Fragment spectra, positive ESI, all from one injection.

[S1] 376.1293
productMz: 185.0710, rel: 93, ann: C11H9N2O+
productMz: 213.0659, rel: 44, ann: C12H9N2O2+
productMz: 220.1342, rel: 17
productMz: 223.0748, rel: 7, ann: C15H11O2+
productMz: 224.0821, rel: 5, ann: C13H10N3O+
productMz: 312.1129, rel: 11, ann: C20H14N3O+
productMz: 330.1237, rel: 100, ann: C20H16N3O2+
productMz: 376.1291, rel: 14, ann: C21H18N3O4+ (precursor)
C21H18N3O4+; most likely C21H17N3O4 as [M+H]+. No structure assigned. (p = 0.99). Retention time: 4.6 min.
Ranked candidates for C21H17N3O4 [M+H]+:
O=C(NC(Cc1ccc(O)cc1)C(=O)O)c1nccc2c1[nH]c1ccccc12 (in silico) (16%)
O=C(NC(Cc1ccc(O)cc1)C(=O)O)c1cc2c(cn1)[nH]c1ccccc12 (11%)
something else (73%)

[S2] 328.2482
productMz: 60.0451, rel: 46, ann: C2H6NO+
productMz: 69.0704, rel: 8, ann: C5H9+
productMz: 74.0969, rel: 7, ann: C4H12N+
productMz: 83.0859, rel: 7, ann: C6H11+
productMz: 88.0396, rel: 19, ann: C3H6NO2+
productMz: 95.0863, rel: 5, ann: C7H11+
productMz: 106.0502, rel: 100, ann: C3H8NO3+
productMz: 123.1168, rel: 5, ann: C9H15+
productMz: 135.1169, rel: 5, ann: C10H15+
C18H34NO4+; most likely C18H33NO4 as [M+H]+. No structure assigned. (p = 0.93). Retention time: 4.5 min.

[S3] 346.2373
productMz: 81.0704, rel: 4
productMz: 120.0809, rel: 100, ann: C8H10N+
productMz: 121.1011, rel: 4, ann: C9H13+
productMz: 163.1484, rel: 4
productMz: 166.0861, rel: 50, ann: C9H12NO2+
productMz: 218.7769, rel: 18
The ion is C21H32NO3+. (p = 0.99). Retention time: 4.8 min.

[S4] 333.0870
productMz: 183.0537, rel: 4
productMz: 224.7766, rel: 5
productMz: 224.7970, rel: 6
productMz: 229.0613, rel: 8, ann: C12H9N2O3+
productMz: 234.1485, rel: 5
productMz: 259.0869, rel: 36, ann: C17H11N2O+
productMz: 287.0813, rel: 47, ann: C18H11N2O2+
productMz: 305.0551, rel: 7, ann: C17H9N2O4+
productMz: 305.0917, rel: 100, ann: C18H13N2O3+
productMz: 333.0866, rel: 46, ann: C19H13N2O4+ (precursor)
C19H13N2O4+; most likely C19H12N2O4 as [M+H]+. No structure assigned. Class: Harmala alkaloids. (p = 0.98). Retention time: 4.6 min.
Ranked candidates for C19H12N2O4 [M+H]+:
O=C(O)c1cc2c([nH]c3ccccc32)c(C(=O)c2ccc(O)cc2)n1 (in silico) (18%)
something else (82%)

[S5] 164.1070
productMz: 91.0545, rel: 8, ann: C7H7+
productMz: 95.0495, rel: 7, ann: C6H7O+
productMz: 100.0246, rel: 4
productMz: 104.0496, rel: 14, ann: C7H6N+
productMz: 118.0653, rel: 4, ann: C8H8N+
productMz: 122.0602, rel: 63, ann: C7H8NO+
productMz: 131.0854, rel: 8
productMz: 131.9745, rel: 4
productMz: 140.9825, rel: 3
productMz: 164.1069, rel: 100, ann: C10H14NO+ (precursor)
C10H14NO+; most likely C10H13NO as [M+H]+. No structure assigned. (p = 0.99). Retention time: 4.9 min.

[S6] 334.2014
productMz: 67.0548, rel: 6, ann: C5H7+
productMz: 93.0701, rel: 7, ann: C7H9+
productMz: 107.0854, rel: 5, ann: C8H11+
productMz: 119.0491, rel: 7, ann: C8H7O+
productMz: 123.0444, rel: 11, ann: C7H7O2+
productMz: 135.1171, rel: 9, ann: C10H15+
productMz: 136.0757, rel: 100, ann: C8H10NO+
productMz: 147.0433, rel: 9, ann: C9H7O2+
productMz: 165.0545, rel: 56, ann: C9H9O3+
productMz: 182.0812, rel: 43, ann: C9H12NO3+
C19H28NO4+; most likely C19H27NO4 as [M+H]+. No structure assigned. (p = 0.98). Retention time: 4.7 min.

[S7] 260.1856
productMz: 57.0705, rel: 12, ann: C4H9+
productMz: 60.0450, rel: 46, ann: C2H6NO+
productMz: 71.0861, rel: 18, ann: C5H11+
productMz: 81.0704, rel: 6, ann: C6H9+
productMz: 85.1016, rel: 10, ann: C6H13+
productMz: 88.0397, rel: 16, ann: C3H6NO2+
productMz: 95.0859, rel: 7, ann: C7H11+
productMz: 106.0501, rel: 100, ann: C3H8NO3+
productMz: 155.1428, rel: 5, ann: C10H19O+
Putatively Ser-C10:0 (C13H25NO4, [M+H]+): CCCCCCCCCC(=O)NC(CO)C(=O)O. Retention time: 4.4 min.

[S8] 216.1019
productMz: 68.0500, rel: 9, ann: C4H6N+
productMz: 91.0545, rel: 22, ann: C7H7+ benzyl/tropylium
productMz: 103.0544, rel: 18, ann: C8H7+
productMz: 107.0494, rel: 17, ann: C7H7O+
productMz: 131.0494, rel: 19, ann: C9H7O+
productMz: 168.0800, rel: 18, ann: C12H10N+
productMz: 170.0963, rel: 100, ann: C12H12N+
productMz: 188.1076, rel: 6, ann: C12H14NO+
productMz: 188.1265, rel: 8
productMz: 216.1022, rel: 40, ann: C13H14NO2+ (precursor)
Putatively 3-phenyl-2-pyrrolylpropanoic acid (C13H13NO2, [M+H]+): c1ccc(CC(C(=O)O)n2cccc2)cc1. Retention time: 4.5 min.

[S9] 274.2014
productMz: 56.0502, rel: 20, ann: C3H6N+
productMz: 57.0706, rel: 11, ann: C4H9+
productMz: 71.0861, rel: 19, ann: C5H11+
productMz: 74.0606, rel: 63, ann: C3H8NO+
productMz: 81.0704, rel: 7, ann: C6H9+
productMz: 85.1017, rel: 10, ann: C6H13+
productMz: 95.0860, rel: 8, ann: C7H11+
productMz: 102.0553, rel: 55, ann: C4H8NO2+
productMz: 120.0657, rel: 100, ann: C4H10NO3+
productMz: 155.1430, rel: 5, ann: C10H19O+
C14H28NO4+; most likely C14H27NO4 as [M+H]+. No structure assigned. (p = 1.00). Retention time: 4.6 min.
Ranked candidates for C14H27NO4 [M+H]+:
Thr-C10:0, CCCCCCCCCC(=O)NC(C(=O)O)C(C)O (in silico) (11%)
something else (89%)

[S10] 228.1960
productMz: 55.0549, rel: 18, ann: C4H7+
productMz: 67.0548, rel: 38, ann: C5H7+
productMz: 69.0704, rel: 18, ann: C5H9+
productMz: 81.0705, rel: 50, ann: C6H9+
productMz: 83.0860, rel: 38, ann: C6H11+
productMz: 95.0860, rel: 100, ann: C7H11+
productMz: 97.1016, rel: 26, ann: C7H13+
productMz: 109.1014, rel: 51, ann: C8H13+
productMz: 175.1487, rel: 24, ann: C13H19+
productMz: 218.8811, rel: 37
The ion is C13H26NO2+. (p = 1.00). Retention time: 4.5 min.

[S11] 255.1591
productMz: 57.0705, rel: 23, ann: C4H9+
productMz: 95.0860, rel: 9, ann: C7H11+
productMz: 109.1014, rel: 29, ann: C8H13+
productMz: 125.0961, rel: 8, ann: C8H13O+
productMz: 137.0960, rel: 11, ann: C9H13O+
productMz: 139.0753, rel: 19, ann: C8H11O2+
productMz: 149.1324, rel: 16, ann: C11H17+
productMz: 151.1481, rel: 20, ann: C11H19+
productMz: 167.1429, rel: 13, ann: C11H19O+
productMz: 195.1379, rel: 100, ann: C12H19O2+
The ion is C14H23O4+. (p = 0.99). Retention time: 4.5 min.

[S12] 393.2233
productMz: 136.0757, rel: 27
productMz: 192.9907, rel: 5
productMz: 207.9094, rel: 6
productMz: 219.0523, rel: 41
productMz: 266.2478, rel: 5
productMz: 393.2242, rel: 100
No confident match or formula. Retention time: 4.8 min.

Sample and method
Source: Bacillus subtilis
Acquired on: Q Exactive HF
Preparation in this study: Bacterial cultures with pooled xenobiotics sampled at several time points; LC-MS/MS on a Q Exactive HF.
Method: Q Exactive HF
Treatment: control (no xenobiotics)
Time: time point 6
Data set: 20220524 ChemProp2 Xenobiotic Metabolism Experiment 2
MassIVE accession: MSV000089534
